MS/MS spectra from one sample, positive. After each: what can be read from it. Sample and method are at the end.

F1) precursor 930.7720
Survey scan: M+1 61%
277.217 341 C18H29O2+
489.355 276
491.370 208
601.518 866 C39H69O4+
602.521 466
603.529 161
613.483 999 C39H65O5+
614.485 473
615.497 954 C39H67O5+
616.499 428
617.503 106
771.610 519 C48H83O7+
772.613 333 C47H82NO7+
877.734 164 C57H97O6+ (2 H2O + NH3 lost)
878.729 177 C56H96NO6+ (CH8O2 lost)
895.736 448 C57H99O7+ (H2O + NH3 lost)
896.742 255 C56H98NO7+ (CH6O lost)
930.773 253 precursor
-> Composition C57H104NO8+; not identified further. Class: Glycerolipids. RT 6.2 min. CE 20.

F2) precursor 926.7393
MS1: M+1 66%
277.217 298 C18H29O2+
597.482 746
598.490 265
599.500 444
600.506 202
611.464 999 C39H63O5+
612.470 407
613.479 952
614.485 287
615.495 205 C39H67O5+
767.579 438 C48H79O7+
873.693 400 C57H93O6+ (2 H2O + NH3 lost)
874.689 259 C56H92NO6+ (CH8O2 lost)
875.697 322
891.701 458
892.707 364 C56H94NO7+ (CH6O lost)
893.714 263
926.743 279 precursor
-> Composition C57H100NO8+; not identified further. Class: Glycerolipids. RT 5.6 min. CE 20.

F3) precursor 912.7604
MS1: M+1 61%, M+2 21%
121.101 39
135.117 39
243.209 64
261.221 112 C18H29O+
263.238 33
317.247 51 C21H33O2+
337.272 89
523.448 48 C36H59O2+
595.469 50 C39H63O4+
597.487 379 C39H65O4+
598.487 193 C38H64NO4+
599.499 229
600.506 91
601.513 37
859.715 39
877.723 999 C57H97O6+ (H2O + NH3 lost)
878.727 685 C56H96NO6+ (CH6O lost)
879.730 236
-> Composition C57H102NO7+; not identified further. RT 6.6 min. CE 20.

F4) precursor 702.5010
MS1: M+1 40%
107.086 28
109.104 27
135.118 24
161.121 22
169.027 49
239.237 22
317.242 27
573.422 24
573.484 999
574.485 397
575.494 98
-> Composition C38H73NO8P+; not identified further. Class: Glycerophospholipids. RT 3.9 min. CE 20.

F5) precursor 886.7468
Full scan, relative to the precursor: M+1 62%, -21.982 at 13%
241.196 102 C18H25+
259.206 179 C18H27O+
277.217 149 C18H29O2+
573.485 190 C37H65O4+
574.492 105
575.503 999 C37H67O4+
576.507 418
577.504 119 C33H69O7+
589.481 408 C37H65O5+
590.482 200
591.487 109
595.472 178
613.484 786 C39H65O5+
614.483 381 C38H64NO5+
851.712 271 C55H95O6+ (H2O + NH3 lost)
852.712 108
869.725 110 C55H97O7+ (NH3 lost)
886.747 133 precursor
-> Composition C55H100NO7+; not identified further. RT 7.1 min. CE 20.

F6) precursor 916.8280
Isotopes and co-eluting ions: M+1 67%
123.117 22
135.119 30
265.249 83
341.286 26
601.514 31
603.532 550 C39H71O4+
604.534 249
605.527 45
607.865 22
615.534 122 C40H71O4+
616.534 54 C39H70NO4+
617.547 999 C40H73O4+
618.552 432
619.545 98
619.569 169 C40H75O4+
620.563 54 C39H74NO4+
899.830 24
916.826 322 precursor
-> Composition C58H110NO6+; not identified further. Class: Glycerolipids. RT 9.5 min. CE 20.

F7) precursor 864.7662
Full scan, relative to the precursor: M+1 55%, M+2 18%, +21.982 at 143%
123.116 68
243.211 253 C18H27+
261.220 526 C18H29O+
262.230 154
313.278 180
317.253 83
549.480 153
549.504 99
550.490 70
551.503 282 C35H67O4+
552.506 134
573.486 999
574.493 325
575.505 702 C37H67O4+
576.499 136
576.525 111
829.736 279
830.726 173 C52H96NO6+ (CH6O lost)
-> Tentative: TG 50:2;O (C53H98O7, [M+NH4]+). Sum composition; the individual chains are not resolved. Belongs to triacylglycerol. RT 7.1 min. CE 20.

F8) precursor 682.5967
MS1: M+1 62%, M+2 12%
109.099 25
111.118 51 C8H15+
121.104 100
137.140 168
153.136 62
248.260 33
265.258 37
381.300 999 C23H41O4+
382.301 120
382.319 68
383.314 229 C23H43O4+
383.330 189
384.316 97
385.285 26
409.327 42
605.512 86 C38H69O5+ (C3H11NO lost)
605.558 268
606.543 44 C38H72NO4+ (C3H8O2 lost)
-> Ion C41H80NO6+, likely [M+NH4]+ of C41H76O6; structure open. Class: Glycerolipids. RT 6.6 min. CE 20.

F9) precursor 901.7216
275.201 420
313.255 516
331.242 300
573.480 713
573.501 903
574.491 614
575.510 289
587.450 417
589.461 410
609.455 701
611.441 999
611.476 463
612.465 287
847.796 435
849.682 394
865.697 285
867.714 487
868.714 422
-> No annotation. RT 5.6 min. CE 20.

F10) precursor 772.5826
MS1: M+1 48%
184.074 999 C5H15NO4P+
185.077 56
772.588 276 precursor
-> Best ion formula, uncertain: C43H83NO8P+. RT 4.4 min. CE 20.

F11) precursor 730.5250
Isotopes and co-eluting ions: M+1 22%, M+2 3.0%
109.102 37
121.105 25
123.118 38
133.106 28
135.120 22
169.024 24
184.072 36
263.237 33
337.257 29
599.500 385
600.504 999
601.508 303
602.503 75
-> Unknown. RT 4.0 min. CE 20.

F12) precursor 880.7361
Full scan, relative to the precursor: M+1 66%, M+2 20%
109.101 90 C8H13+
123.117 86 C9H15+
133.100 97
135.117 110 C10H15+
261.218 139
293.206 94
583.469 909 C38H63O4+
584.476 463
585.485 999 C38H65O4+
586.488 379
595.461 109
596.479 90
597.487 627 C39H65O4+
598.488 222
599.492 335
863.715 361 C56H95O6+ (NH3 lost)
864.706 182 C55H94NO6+ (CH4 lost)
880.738 490 precursor
-> Composition C56H98NO6+; not identified further. RT 7.8 min. CE 20.

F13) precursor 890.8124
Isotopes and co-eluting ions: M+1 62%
109.101 21
247.238 26
265.249 45
577.512 46
577.535 33
578.530 28
589.513 100
590.503 26
591.532 999 C38H71O4+
592.534 400
593.540 111
603.532 493 C39H71O4+
604.536 189
605.542 96
617.548 91 C40H73O4+
618.551 30
890.811 215 precursor
-> Composition C56H108NO6+; not identified further. Class: Glycerolipids. RT 9.5 min. CE 20.

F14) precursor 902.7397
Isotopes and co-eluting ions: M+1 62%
159.121 129
257.191 224 C18H25O+
275.201 398 C18H27O2+
313.272 102 C19H37O3+
489.361 94 C30H49O5+
575.502 999 C37H67O4+
576.501 497 C36H66NO4+
587.468 514 C37H63O5+
588.467 186 C36H62NO5+
611.466 837
612.465 389
613.474 116
745.594 118 C46H81O7+
849.685 306
850.704 205
867.712 112 C55H95O7+ (H2O + NH3 lost)
868.709 100 C54H94NO7+ (CH6O lost)
902.734 95
-> Composition C55H100NO8+; not identified further. Class: Glycerolipids. RT 6.0 min. CE 20.

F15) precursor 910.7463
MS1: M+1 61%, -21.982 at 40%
121.102 99 C9H13+
259.206 146 C18H27O+
261.221 103 C18H29O+
277.216 119 C18H29O2+
595.471 160 C39H63O4+
597.487 367 C39H65O4+
598.489 149
599.501 924 C39H67O4+
600.505 386
613.479 999 C39H65O5+
614.485 434
615.494 467
616.501 174
875.713 305 C57H95O6+ (H2O + NH3 lost)
876.715 173 C56H94NO6+ (CH6O lost)
893.714 128
894.723 100 C56H96NO7+ (CH4 lost)
910.754 133 precursor
-> Composition C57H100NO7+; not identified further. RT 6.9 min. CE 20.

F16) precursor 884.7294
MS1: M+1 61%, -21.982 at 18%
119.086 133 C9H11+
121.101 158 C9H13+
259.204 203
277.210 180
571.460 112 C33H63O7+
573.481 999
573.501 396
574.488 407 C36H64NO4+
575.487 106
589.476 667
590.484 211
593.451 123
594.462 108
611.465 852 C39H63O5+
612.470 309
849.696 199 C55H93O6+ (H2O + NH3 lost)
850.691 108 C54H92NO6+ (CH6O lost)
884.719 124
-> Composition C55H98NO7+; not identified further. Class: Glycerolipids. RT 6.9 min. CE 20.

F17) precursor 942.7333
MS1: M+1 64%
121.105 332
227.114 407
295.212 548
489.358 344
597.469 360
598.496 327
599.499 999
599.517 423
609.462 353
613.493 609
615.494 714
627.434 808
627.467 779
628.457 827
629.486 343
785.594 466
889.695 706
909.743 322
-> Unknown. RT 4.9 min. CE 20.

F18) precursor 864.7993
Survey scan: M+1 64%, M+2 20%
265.250 61
563.499 79
564.503 57 C35H66NO4+
565.472 44
565.520 574 C36H69O4+
566.468 76
566.507 132
566.529 108
577.493 151
577.520 808 C37H69O4+
578.450 40
578.520 372 C36H68NO4+
579.528 125
591.534 999 C38H71O4+
592.531 326 C37H70NO4+
592.558 101
593.554 67 C38H73O4+
864.807 178 precursor
-> Composition C54H106NO6+; not identified further. Class: Glycerolipids. RT 9.4 min. CE 20.

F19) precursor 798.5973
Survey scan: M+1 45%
184.073 999 C5H15NO4P+
739.454 25
798.603 238 precursor
-> Composition C45H85NO8P+; not identified further. Class: Glycerophospholipids. RT 4.5 min. CE 20.

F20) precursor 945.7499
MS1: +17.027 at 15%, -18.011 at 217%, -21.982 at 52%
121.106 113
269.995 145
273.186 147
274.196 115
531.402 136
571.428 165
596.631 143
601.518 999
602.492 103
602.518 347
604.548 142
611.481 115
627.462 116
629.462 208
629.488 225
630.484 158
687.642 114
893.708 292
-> No confident match or formula. RT 5.5 min. CE 20.

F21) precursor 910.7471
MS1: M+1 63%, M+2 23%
121.102 39
133.103 36
161.133 38
243.211 52 C18H27+
259.207 139 C18H27O+
261.220 107 C18H29O+
337.263 47
337.278 42
539.447 38
595.468 305
596.471 162 C38H62NO4+
597.483 279
598.486 131
599.501 138 C39H67O4+
600.501 65
875.709 999 C57H95O6+ (H2O + NH3 lost)
876.710 731 C56H94NO6+ (CH6O lost)
877.713 259
-> Composition C57H100NO7+; not identified further. Class: Glycerolipids. RT 6.4 min. CE 20.

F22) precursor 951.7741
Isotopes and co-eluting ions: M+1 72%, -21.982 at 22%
158.099 139
163.834 221
293.197 253 C14H29O6+
331.315 196
337.270 152 C16H37N2O5+
467.332 999
491.381 164
538.451 253
577.506 190
618.534 164 C35H72NO7+
634.429 126
659.567 126 C42H75O5+
875.678 114
877.750 550
879.728 247
893.732 765 C56H97N2O6+ (C3H6O lost)
896.710 190
-> Composition C59H103N2O7+; not identified further. Another ion of the same compound would help confirm this. RT 6.9 min. CE 20.

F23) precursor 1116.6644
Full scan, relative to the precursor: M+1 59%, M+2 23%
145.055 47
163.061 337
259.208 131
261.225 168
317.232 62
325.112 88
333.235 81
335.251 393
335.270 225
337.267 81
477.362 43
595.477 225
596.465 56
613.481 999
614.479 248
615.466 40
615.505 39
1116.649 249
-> No confident match or formula. RT 3.5 min. CE 20.

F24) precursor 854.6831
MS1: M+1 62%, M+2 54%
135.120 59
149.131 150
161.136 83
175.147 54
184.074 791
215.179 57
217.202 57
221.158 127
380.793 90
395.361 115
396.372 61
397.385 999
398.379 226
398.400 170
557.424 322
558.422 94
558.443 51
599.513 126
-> Not annotated. RT 5.9 min. CE 20.

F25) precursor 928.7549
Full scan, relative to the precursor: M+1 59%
277.217 234 C18H29O2+
337.273 95 C21H37O3+
489.352 229 C37H45+
599.501 569 C39H67O4+
600.504 245
601.515 145
611.463 134
613.480 999 C39H65O5+
614.485 451
615.488 165
769.595 363 C48H81O7+
770.599 211 C47H80NO7+
779.618 94
875.707 182 C57H95O6+ (2 H2O + NH3 lost)
876.708 122 C56H94NO6+ (CH8O2 lost)
893.717 383
894.719 227 C56H96NO7+ (CH6O lost)
928.755 203 precursor
-> Composition C57H102NO8+; not identified further. RT 5.9 min. CE 20.

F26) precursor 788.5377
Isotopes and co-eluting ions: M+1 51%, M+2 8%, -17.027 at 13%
109.097 22
110.105 39
263.239 20
589.069 26
599.392 25
599.444 32
599.502 999 C39H67O4+
600.504 412
601.510 91
-> Fragments are those of a phosphatidylglycerol (or its isomer BMP). Mass fits PG 36:4, C42H75O10P, as [M+NH4]+. RT 3.8 min. CE 20.

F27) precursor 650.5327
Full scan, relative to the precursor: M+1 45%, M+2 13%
109.099 141
117.054 103 C5H9O3+
123.117 119 C9H15+
145.098 272
151.150 90
257.244 105
261.228 639
262.225 129
355.269 194
355.288 639
356.278 83 C20H38NO4+
377.271 999 C23H37O4+
378.275 246
573.458 191
573.521 93
574.493 262
575.515 88
633.518 176
-> Composition C39H72NO6+; not identified further. Class: Glycerolipids. RT 5.4 min. CE 20.

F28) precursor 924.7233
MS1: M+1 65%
121.102 147 C9H13+
257.189 205 C18H25O+
275.201 527 C18H27O2+
597.487 999 C39H65O4+
598.493 345
599.490 110
609.452 598 C39H61O5+
610.450 245 C38H60NO5+
611.466 892 C39H63O5+
612.468 382
613.479 214 C39H65O5+
767.572 135
871.667 392
871.703 171 C54H95O8+ (C3H3N lost)
872.664 153
889.690 280 C57H93O7+ (H2O + NH3 lost)
890.685 331 C56H92NO7+ (CH6O lost)
891.699 123
-> Composition C57H98NO8+; not identified further. Class: Glycerolipids. RT 5.5 min. CE 20.

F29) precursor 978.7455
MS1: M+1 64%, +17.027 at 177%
263.245 24
282.281 66 C18H36NO+
306.281 999 C20H36NO+
307.282 242
490.350 38
493.362 25
573.497 30
575.505 950 C37H67O4+
576.507 475
577.510 69
578.510 21
599.496 78
600.519 21
-> Ion C57H105NO9P+, likely [M+H]+ of C57H104NO9P; structure open. Class: Glycerophospholipids. RT 5.9 min. CE 20.
Candidates for C57H104NO9P [M+H]+, with the chance of each: CCCCCC=CCC=CCCCCCCCC(=O)NCCOP(=O)(O)OCC(COC(=O)CCCCCCCCCCCCCCC)OC(=O)CCCCCCCC=CCC=CCCCCC 0.45 | CCCCCC=CCC=CCCCCCCCC(=O)NCCOP(=O)(O)OCC(COC(=O)CCCCCCCC=CCC=CCCCCC)OC(=O)CCCCCCCCCCCCCCC 0.25 | something else 0.30

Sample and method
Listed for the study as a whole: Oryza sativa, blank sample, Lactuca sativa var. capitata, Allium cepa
Acquired on: Waters Xevo G2 Q-Tof
Sample: tissue: seed; bio material: MAFF:JP28856; organism: Glycine max
Data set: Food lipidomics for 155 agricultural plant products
